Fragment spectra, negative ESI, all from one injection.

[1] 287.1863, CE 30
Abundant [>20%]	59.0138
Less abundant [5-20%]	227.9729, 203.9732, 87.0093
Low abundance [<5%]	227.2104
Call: The ion is C15H27O5-. Another ion of the same compound would help confirm this. Estimated probability 0.92. Observed at 11.4 min.
Annotated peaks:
- 87.0093: C3H3O3-
- 59.0138: C2H3O2-

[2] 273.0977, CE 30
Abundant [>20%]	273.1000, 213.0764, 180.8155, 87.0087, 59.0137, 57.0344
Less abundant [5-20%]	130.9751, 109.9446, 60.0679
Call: The ion is C12H17O7-. Estimated probability 0.99. Observed at 11.4 min.
Annotated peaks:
- 273.1000: C12H17O7- precursor
- 213.0764: C10H13O5- (C2H4O2 lost)
- 87.0087: C3H3O3-
- 59.0137: C2H3O2-
- 57.0344: C3H5O-

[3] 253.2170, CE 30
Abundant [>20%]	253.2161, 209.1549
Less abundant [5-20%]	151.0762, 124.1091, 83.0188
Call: The ion is C16H29O2-. May be an in-source fragment. Estimated probability 1.00. Observed at 11.4 min.
Annotated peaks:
- 253.2161: C16H29O2- precursor
- 209.1549: C13H21O2- (C3H8 lost)

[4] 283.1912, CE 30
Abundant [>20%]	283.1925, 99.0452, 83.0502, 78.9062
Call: The ion is C16H27O4-. Estimated probability 0.98. Observed at 11.4 min.
Annotated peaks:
- 283.1925: C16H27O4- precursor
- 99.0452: C5H7O2-
- 83.0502: C5H7O-

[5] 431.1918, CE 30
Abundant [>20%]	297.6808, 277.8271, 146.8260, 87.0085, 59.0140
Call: The ion is C20H31O10-. Estimated probability 0.90. Observed at 11.4 min.
Annotated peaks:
- 87.0085: C3H3O3-
- 59.0140: C2H3O2-

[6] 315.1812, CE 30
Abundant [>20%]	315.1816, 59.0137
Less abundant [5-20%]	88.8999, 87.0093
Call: The ion is C16H27O6-. Estimated probability 0.91. Observed at 11.4 min.
Annotated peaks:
- 315.1816: C16H27O6- precursor
- 87.0093: C3H3O3-
- 59.0137: C2H3O2-

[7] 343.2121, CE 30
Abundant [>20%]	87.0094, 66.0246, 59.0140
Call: The ion is C18H31O6-. Estimated probability 0.97. Observed at 11.4 min.
Annotated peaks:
- 87.0094: C3H3O3-
- 59.0140: C2H3O2-

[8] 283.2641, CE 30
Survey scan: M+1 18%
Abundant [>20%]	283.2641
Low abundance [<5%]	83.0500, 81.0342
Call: The ion is C18H35O2-. May be an in-source fragment. Estimated probability 0.98. Observed at 11.4 min.
Annotated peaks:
- 283.2641: C18H35O2- precursor
- 83.0500: C5H7O-
- 81.0342: C5H5O-

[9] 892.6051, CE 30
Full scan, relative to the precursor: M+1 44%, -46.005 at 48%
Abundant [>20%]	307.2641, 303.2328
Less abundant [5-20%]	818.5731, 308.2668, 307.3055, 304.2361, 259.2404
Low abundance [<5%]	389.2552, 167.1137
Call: phosphatidylcholine; PC 20:2_20:4; C48H84NO8P; [M+CH3COO]-. Observed at 11.4 min.
Annotated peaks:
- 389.2552: C20H37O7-
- 307.2641: C20H35O2-
- 303.2328: C20H31O2-

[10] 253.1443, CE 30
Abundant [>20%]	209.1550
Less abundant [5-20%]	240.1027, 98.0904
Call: Ion C14H21O4-, likely [M-H]- of C14H22O4; structure open. Estimated probability 0.90. Observed at 11.4 min.
Annotated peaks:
- 209.1550: C13H21O2- (CO2 lost)
Possible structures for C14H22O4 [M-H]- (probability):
- C=C1C(=O)OC(CCCCCCCC)C1C(=O)O, p=0.26
- 4-methyl-2-octyl-5-oxo-2H-furan-3-carboxylic acid, CCCCCCCCC1OC(=O)C(C)=C1C(=O)O, p=0.03
- something else, p=0.71

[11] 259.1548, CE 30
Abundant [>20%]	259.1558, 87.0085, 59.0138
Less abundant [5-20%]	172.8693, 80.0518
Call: The ion is C13H23O5-. Estimated probability 0.99. Observed at 11.4 min.
Annotated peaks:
- 259.1558: C13H23O5- precursor
- 87.0085: C3H3O3-
- 59.0138: C2H3O2-
Possible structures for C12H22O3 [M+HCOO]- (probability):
- CCCCCCC1CC(OC(C)=O)CO1, p=0.19
- 3-hydroxy-5-dodecanolide, CCCCCCCC1CC(O)CC(=O)O1, p=0.03
- 4-hydroxy-5-octyloxolan-2-one, CCCCCCCCC1OC(=O)CC1O, p=0.03
- something else, p=0.75

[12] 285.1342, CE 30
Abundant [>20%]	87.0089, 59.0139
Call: The ion is C14H21O6-. Estimated probability 0.98. Observed at 11.4 min.
Annotated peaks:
- 87.0089: C3H3O3-
- 59.0139: C2H3O2-

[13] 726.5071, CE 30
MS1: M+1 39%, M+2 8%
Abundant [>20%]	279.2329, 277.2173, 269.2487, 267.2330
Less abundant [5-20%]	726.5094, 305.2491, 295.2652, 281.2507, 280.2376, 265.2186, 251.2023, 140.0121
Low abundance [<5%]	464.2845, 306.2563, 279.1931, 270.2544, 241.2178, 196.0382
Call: Level 3: PE 35:3 | C40H74NO8P | [M-H]-. Observed at 11.4 min.
Annotated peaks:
- 726.5094: C40H73NO8P- precursor
- 305.2491: C20H33O2-
- 279.2329: C18H31O2-
- 277.2173: C18H29O2-
- 269.2487: C17H33O2-
- 267.2330: C17H31O2-
- 251.2023: C16H27O2-
- 196.0382: C5H11NO5P-
- 140.0121: C2H7NO4P-

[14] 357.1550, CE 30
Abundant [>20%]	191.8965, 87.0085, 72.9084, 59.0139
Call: The ion is C17H25O8-. Estimated probability 0.91. Observed at 11.4 min.
Annotated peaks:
- 87.0085: C3H3O3-
- 59.0139: C2H3O2-

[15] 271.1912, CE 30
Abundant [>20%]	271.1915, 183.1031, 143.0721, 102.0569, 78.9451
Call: The ion is C15H27O4-. Estimated probability 0.96. Observed at 11.4 min.
Annotated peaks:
- 271.1915: C15H27O4- precursor
- 183.1031: C10H15O3- (C5H12O lost)
- 143.0721: C7H11O3-

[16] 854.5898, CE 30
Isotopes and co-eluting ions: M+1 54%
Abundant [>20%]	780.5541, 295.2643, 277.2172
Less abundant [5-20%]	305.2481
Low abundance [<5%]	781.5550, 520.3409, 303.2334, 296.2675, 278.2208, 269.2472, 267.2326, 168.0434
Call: Head-group and chain ions give phosphatidylcholine: PC 18:3_19:1, C45H82NO8P, [M+CH3COO]-. Observed at 11.4 min.
Annotated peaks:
- 780.5541: C44H79NO8P- (C3H6O2 lost)
- 520.3409: C26H51NO7P-
- 305.2481: C20H33O2-
- 303.2334: C20H31O2-
- 295.2643: C19H35O2-
- 277.2172: C18H29O2-
- 168.0434: C4H11NO4P-

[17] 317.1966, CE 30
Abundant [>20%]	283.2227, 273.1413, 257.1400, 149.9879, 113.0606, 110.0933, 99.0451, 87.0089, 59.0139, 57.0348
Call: The ion is C16H29O6-. Estimated probability 0.98. Observed at 11.4 min.
Annotated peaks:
- 257.1400: C13H21O5- (C3H8O lost)
- 113.0606: C6H9O2-
- 99.0451: C5H7O2-
- 87.0089: C3H3O3-
- 59.0139: C2H3O2-
- 57.0348: C3H5O-

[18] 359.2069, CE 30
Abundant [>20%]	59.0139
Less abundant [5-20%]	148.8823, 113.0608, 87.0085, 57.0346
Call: The ion is C18H31O7-. Estimated probability 0.96. Observed at 11.4 min.
Annotated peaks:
- 113.0608: C6H9O2-
- 87.0085: C3H3O3-
- 59.0139: C2H3O2-
- 57.0346: C3H5O-

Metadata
Organism or sample type: Caenorhabditis elegans
Instrument: Thermo Orbitrap ID-X Tribrid
Study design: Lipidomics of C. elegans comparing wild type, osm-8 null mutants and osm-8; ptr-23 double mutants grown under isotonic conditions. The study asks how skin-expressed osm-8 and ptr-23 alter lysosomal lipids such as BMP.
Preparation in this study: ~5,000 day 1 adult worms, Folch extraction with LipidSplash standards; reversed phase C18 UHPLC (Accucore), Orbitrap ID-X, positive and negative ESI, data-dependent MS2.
Method: negative mode lipidomics, C18
Material: whole worms (day 1 adults)
Medium: NGM plates with OP50, 51 mM NaCl
Genotype: wild type
Time: day 1 adult
Project: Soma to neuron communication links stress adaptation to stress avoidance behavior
